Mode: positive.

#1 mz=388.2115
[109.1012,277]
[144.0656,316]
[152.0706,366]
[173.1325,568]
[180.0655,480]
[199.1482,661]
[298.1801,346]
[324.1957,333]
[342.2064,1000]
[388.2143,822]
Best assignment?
Ion formula C22H30NO5+; adduct and structure open. Confidence 1.00. It comes off at 326 s.
Assigned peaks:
  m/z 109.1012 C8H13+
  m/z 144.0656 C6H10NO3+
  m/z 152.0706 C8H10NO2+
  m/z 173.1325 C13H17+
  m/z 180.0655 C9H10NO3+
  m/z 199.1482 C15H19+
  m/z 298.1801 C19H24NO2+ (C3H6O3 lost)
  m/z 324.1957 C21H26NO2+ (CH2O2 + H2O lost)
  m/z 342.2064 C21H28NO3+ (CH2O2 lost)
  m/z 388.2143 C22H30NO5+ precursor

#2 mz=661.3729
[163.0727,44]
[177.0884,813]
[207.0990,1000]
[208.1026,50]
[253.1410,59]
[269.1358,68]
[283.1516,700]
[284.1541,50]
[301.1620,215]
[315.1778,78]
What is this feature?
No confident match or formula. It comes off at 331 s.

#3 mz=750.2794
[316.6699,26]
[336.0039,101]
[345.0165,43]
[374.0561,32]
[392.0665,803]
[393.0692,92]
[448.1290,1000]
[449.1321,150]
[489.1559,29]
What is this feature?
Unassigned. It comes off at 335 s.

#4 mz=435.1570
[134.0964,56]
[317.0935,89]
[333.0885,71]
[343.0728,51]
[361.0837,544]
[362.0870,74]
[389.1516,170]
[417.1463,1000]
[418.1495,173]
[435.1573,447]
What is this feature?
Likely formula C23H27ClO6 ([M+H]+, ion C23H28ClO6+). Confidence 0.98. It comes off at 335 s.
Assigned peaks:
  m/z 317.0935 C18H18ClO3+
  m/z 333.0885 C18H18ClO4+
  m/z 361.0837 C19H18ClO5+ (C4H10O lost)
  m/z 389.1516 C22H26ClO4+ (CH2O2 lost)
  m/z 417.1463 C23H26ClO5+ (H2O lost)
  m/z 435.1573 C23H28ClO6+ precursor
Ranked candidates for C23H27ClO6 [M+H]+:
  0.08 chaetomugilin D, CCC(C)C=CC1=CC2=C(Cl)C(=O)C3(C)OC4(O)C(C)C(C)OC(=O)C4C3C2=CO1
  0.03 CCC(C)C=CC1=CC2=C(Cl)C(=O)C3OC4(O)C(C)C(C)OC(=O)C4(C)C3C2=CO1
  0.89 other

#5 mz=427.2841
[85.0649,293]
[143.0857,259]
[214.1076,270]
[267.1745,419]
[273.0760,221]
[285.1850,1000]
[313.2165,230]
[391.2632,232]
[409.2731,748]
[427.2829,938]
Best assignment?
The ion is best explained as C27H39O4+. It comes off at 325 s.
Assigned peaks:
  m/z 85.0649 C5H9O+
  m/z 143.0857 C11H11+
  m/z 267.1745 C19H23O+
  m/z 285.1850 C19H25O2+
  m/z 313.2165 C21H29O2+
  m/z 391.2632 C27H35O2+ (2 H2O lost)
  m/z 409.2731 C27H37O3+ (H2O lost)
  m/z 427.2829 C27H39O4+ precursor

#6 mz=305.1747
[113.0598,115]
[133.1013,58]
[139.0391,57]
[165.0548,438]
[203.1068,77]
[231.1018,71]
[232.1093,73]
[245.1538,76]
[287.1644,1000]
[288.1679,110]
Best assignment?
Ion formula C18H25O4+; adduct and structure open. Confidence 1.00. It comes off at 328 s.
Assigned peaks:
  m/z 113.0598 C6H9O2+
  m/z 133.1013 C10H13+
  m/z 139.0391 C7H7O3+
  m/z 165.0548 C9H9O3+
  m/z 203.1068 C13H15O2+
  m/z 231.1018 C14H15O3+ (C4H10O lost)
  m/z 245.1538 C16H21O2+ (C2H4O2 lost)
  m/z 287.1644 C18H23O3+ (H2O lost)

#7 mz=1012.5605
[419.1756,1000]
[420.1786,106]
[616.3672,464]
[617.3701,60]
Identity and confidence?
No confident match or formula. It comes off at 332 s.

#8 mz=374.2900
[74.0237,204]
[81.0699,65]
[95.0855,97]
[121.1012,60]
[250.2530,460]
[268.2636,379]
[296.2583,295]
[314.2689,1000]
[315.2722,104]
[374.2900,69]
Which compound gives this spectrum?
Likely formula C20H39NO5 ([M+H]+, ion C20H40NO5+). Likely class: Carboxylic acids and derivatives. Confidence 0.96. It comes off at 334 s.
Assigned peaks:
  m/z 74.0237 C2H4NO2+
  m/z 81.0699 C6H9+
  m/z 95.0855 C7H11+
  m/z 121.1012 C9H13+
  m/z 250.2530 C17H32N+
  m/z 268.2636 C17H34NO+
  m/z 296.2583 C18H34NO2+ (C2H6O3 lost)
  m/z 314.2689 C18H36NO3+ (C2H4O2 lost)
  m/z 374.2900 C20H40NO5+ precursor
Ranked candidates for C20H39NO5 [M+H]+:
  0.12 CCCCCCCCCCCCCC(CC(O)C(N)C(=O)O)OC(C)=O (in silico)
  0.88 other

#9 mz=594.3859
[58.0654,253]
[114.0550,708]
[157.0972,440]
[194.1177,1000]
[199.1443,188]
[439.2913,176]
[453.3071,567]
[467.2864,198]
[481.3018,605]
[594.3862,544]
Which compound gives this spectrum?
Ion formula C30H52N5O7+; adduct and structure open. Likely class: Peptidomimetics. Confidence 1.00. It comes off at 330 s.
Assigned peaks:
  m/z 58.0654 C3H8N+
  m/z 114.0550 C5H8NO2+
  m/z 157.0972 C7H13N2O2+
  m/z 194.1177 C11H16NO2+
  m/z 199.1443 C10H19N2O2+
  m/z 439.2913 C22H39N4O5+
  m/z 453.3071 C23H41N4O5+
  m/z 467.2864 C23H39N4O6+
  m/z 481.3018 C24H41N4O6+
  m/z 594.3862 C30H52N5O7+ precursor

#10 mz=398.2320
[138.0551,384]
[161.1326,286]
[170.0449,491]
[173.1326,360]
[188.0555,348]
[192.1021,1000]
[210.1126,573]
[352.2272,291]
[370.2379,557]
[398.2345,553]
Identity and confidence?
Ion formula C24H32NO4+; adduct and structure open. Confidence 0.95. It comes off at 335 s.
Assigned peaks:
  m/z 138.0551 C7H8NO2+
  m/z 161.1326 C12H17+
  m/z 170.0449 C7H8NO4+
  m/z 173.1326 C13H17+
  m/z 192.1021 C11H14NO2+
  m/z 210.1126 C11H16NO3+
  m/z 352.2272 C23H30NO2+ (CH2O2 lost)
  m/z 370.2379 C23H32NO3+ (CO lost)
  m/z 398.2345 C24H32NO4+ precursor

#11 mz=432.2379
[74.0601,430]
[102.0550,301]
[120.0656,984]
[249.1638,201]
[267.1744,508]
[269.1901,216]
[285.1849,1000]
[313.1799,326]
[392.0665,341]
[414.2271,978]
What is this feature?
Likely formula C24H33NO6 ([M+H]+, ion C24H34NO6+). Confidence 0.70. It comes off at 329 s.
Assigned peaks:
  m/z 74.0601 C3H8NO+
  m/z 102.0550 C4H8NO2+
  m/z 120.0656 C4H10NO3+
  m/z 249.1638 C19H21+
  m/z 267.1744 C19H23O+
  m/z 269.1901 C19H25O+
  m/z 285.1849 C19H25O2+
  m/z 313.1799 C20H25O3+
  m/z 414.2271 C24H32NO5+ (H2O lost)

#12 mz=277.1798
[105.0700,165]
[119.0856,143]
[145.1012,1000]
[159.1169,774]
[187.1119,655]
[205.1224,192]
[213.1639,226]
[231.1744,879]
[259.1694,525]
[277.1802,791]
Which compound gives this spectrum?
Ion formula C17H25O3+; adduct and structure open. Confidence 0.99. It comes off at 334 s.
Assigned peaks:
  m/z 105.0700 C8H9+
  m/z 119.0856 C9H11+
  m/z 145.1012 C11H13+
  m/z 159.1169 C12H15+
  m/z 187.1119 C13H15O+ (C4H10O2 lost)
  m/z 205.1224 C13H17O2+ (C4H8O lost)
  m/z 213.1639 C16H21+ (CH2O2 + H2O lost)
  m/z 231.1744 C16H23O+ (CH2O2 lost)
  m/z 259.1694 C17H23O2+ (H2O lost)
  m/z 277.1802 C17H25O3+ precursor

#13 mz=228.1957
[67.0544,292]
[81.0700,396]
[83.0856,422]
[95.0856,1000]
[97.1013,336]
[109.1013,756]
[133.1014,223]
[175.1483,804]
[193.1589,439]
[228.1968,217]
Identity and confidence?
Ion formula C13H26NO2+; adduct and structure open. Likely class: Fatty Acyls. Confidence 1.00. It comes off at 329 s.
Assigned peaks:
  m/z 67.0544 C5H7+
  m/z 81.0700 C6H9+
  m/z 83.0856 C6H11+
  m/z 95.0856 C7H11+
  m/z 97.1013 C7H13+
  m/z 109.1013 C8H13+
  m/z 133.1014 C10H13+ (C3H13NO2 lost)
  m/z 175.1483 C13H19+ (2 H2O + NH3 lost)
  m/z 193.1589 C13H21O+ (H2O + NH3 lost)
  m/z 228.1968 C13H26NO2+ precursor

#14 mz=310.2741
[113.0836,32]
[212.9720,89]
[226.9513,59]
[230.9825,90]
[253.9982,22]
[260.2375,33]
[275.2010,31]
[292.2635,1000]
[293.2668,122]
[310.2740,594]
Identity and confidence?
Ion formula C19H36NO2+; adduct and structure open. Confidence 0.99. It comes off at 327 s.
Assigned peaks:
  m/z 292.2635 C19H34NO+ (H2O lost)
  m/z 310.2740 C19H36NO2+ precursor

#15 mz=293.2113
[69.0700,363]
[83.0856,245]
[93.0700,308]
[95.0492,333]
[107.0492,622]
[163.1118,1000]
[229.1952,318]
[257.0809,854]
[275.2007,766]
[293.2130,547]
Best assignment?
Ion formula C18H29O3+; adduct and structure open. Confidence 1.00. It comes off at 327 s.
Assigned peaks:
  m/z 69.0700 C5H9+
  m/z 83.0856 C6H11+
  m/z 93.0700 C7H9+
  m/z 95.0492 C6H7O+
  m/z 107.0492 C7H7O+
  m/z 163.1118 C11H15O+
  m/z 229.1952 C17H25+ (CH2O2 + H2O lost)
  m/z 275.2007 C18H27O2+ (H2O lost)
  m/z 293.2130 C18H29O3+ precursor

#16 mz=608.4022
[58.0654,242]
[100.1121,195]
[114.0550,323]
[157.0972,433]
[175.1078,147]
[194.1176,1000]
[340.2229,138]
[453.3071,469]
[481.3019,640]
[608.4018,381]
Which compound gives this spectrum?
Likely formula C31H53N5O7 ([M+H]+, ion C31H54N5O7+). Likely class: Peptidomimetics. Confidence 1.00. It comes off at 334 s.
Assigned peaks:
  m/z 58.0654 C3H8N+
  m/z 100.1121 C6H14N+
  m/z 114.0550 C5H8NO2+
  m/z 157.0972 C7H13N2O2+
  m/z 175.1078 C7H15N2O3+
  m/z 194.1176 C11H16NO2+
  m/z 340.2229 C17H30N3O4+
  m/z 453.3071 C23H41N4O5+
  m/z 481.3019 C24H41N4O6+
  m/z 608.4018 C31H54N5O7+ precursor
Ranked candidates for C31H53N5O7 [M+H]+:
  0.07 CCC(C)C1NC(=O)C2CCCN2C(=O)C(C(C)CC)OC(=O)CCNC(=O)C(C)N(C)C(=O)C(C(C)CC)N(C)C1=O
  0.06 CCC(C)C1N=C(O)C2CCCN2C(=O)C(CC(C)C)OC(=O)CCN=C(O)C(C)N(C)C(=O)C(C(C)CC)N(C)C1=O
  0.87 other

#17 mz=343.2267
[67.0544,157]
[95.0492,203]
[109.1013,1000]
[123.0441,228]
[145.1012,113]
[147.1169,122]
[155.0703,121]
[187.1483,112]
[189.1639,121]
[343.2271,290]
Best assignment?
Ion formula C22H31O3+; adduct and structure open. Confidence 1.00. It comes off at 327 s.
Assigned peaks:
  m/z 67.0544 C5H7+
  m/z 95.0492 C6H7O+
  m/z 109.1013 C8H13+
  m/z 123.0441 C7H7O2+
  m/z 145.1012 C11H13+
  m/z 147.1169 C11H15+
  m/z 155.0703 C8H11O3+
  m/z 187.1483 C14H19+
  m/z 189.1639 C14H21+
  m/z 343.2271 C22H31O3+ precursor

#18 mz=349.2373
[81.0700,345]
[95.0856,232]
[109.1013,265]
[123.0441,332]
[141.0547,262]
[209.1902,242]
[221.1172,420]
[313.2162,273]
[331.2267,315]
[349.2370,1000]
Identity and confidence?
Likely formula C21H32O4 ([M+H]+, ion C21H33O4+). Likely class: Prenol lipids. Confidence 0.81. It comes off at 332 s.
Assigned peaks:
  m/z 81.0700 C6H9+
  m/z 95.0856 C7H11+
  m/z 109.1013 C8H13+
  m/z 123.0441 C7H7O2+
  m/z 141.0547 C7H9O3+
  m/z 209.1902 C14H25O+
  m/z 221.1172 C13H17O3+
  m/z 313.2162 C21H29O2+ (2 H2O lost)
  m/z 331.2267 C21H31O3+ (H2O lost)
  m/z 349.2370 C21H33O4+ precursor

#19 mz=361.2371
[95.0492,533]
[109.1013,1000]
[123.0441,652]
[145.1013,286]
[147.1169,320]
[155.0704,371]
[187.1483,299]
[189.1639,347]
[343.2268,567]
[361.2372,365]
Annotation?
Ion formula C22H33O4+; adduct and structure open. Likely class: Prenol lipids. Confidence 1.00. It comes off at 335 s.
Assigned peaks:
  m/z 95.0492 C6H7O+
  m/z 109.1013 C8H13+
  m/z 123.0441 C7H7O2+
  m/z 145.1013 C11H13+
  m/z 147.1169 C11H15+
  m/z 155.0704 C8H11O3+
  m/z 187.1483 C14H19+
  m/z 189.1639 C14H21+
  m/z 343.2268 C22H31O3+ (H2O lost)
  m/z 361.2372 C22H33O4+ precursor

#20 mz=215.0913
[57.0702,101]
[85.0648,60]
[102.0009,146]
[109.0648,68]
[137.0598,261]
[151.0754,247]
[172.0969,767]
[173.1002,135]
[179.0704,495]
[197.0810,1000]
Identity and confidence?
Likely formula C10H14O5 ([M+H]+, ion C10H15O5+). Confidence 0.99. It comes off at 328 s.
Assigned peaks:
  m/z 57.0702 C4H9+
  m/z 85.0648 C5H9O+
  m/z 109.0648 C7H9O+
  m/z 137.0598 C8H9O2+ (C2H6O3 lost)
  m/z 151.0754 C9H11O2+ (CH2O2 + H2O lost)
  m/z 179.0704 C10H11O3+ (2 H2O lost)
  m/z 197.0810 C10H13O4+ (H2O lost)

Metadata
Mass spectrometer: Q Exactive
Method: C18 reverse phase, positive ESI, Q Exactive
Run type: pooled QC
Title: Chemical and Genetic Fungal Diversity
Tags: LCMS, ALTERNARIA
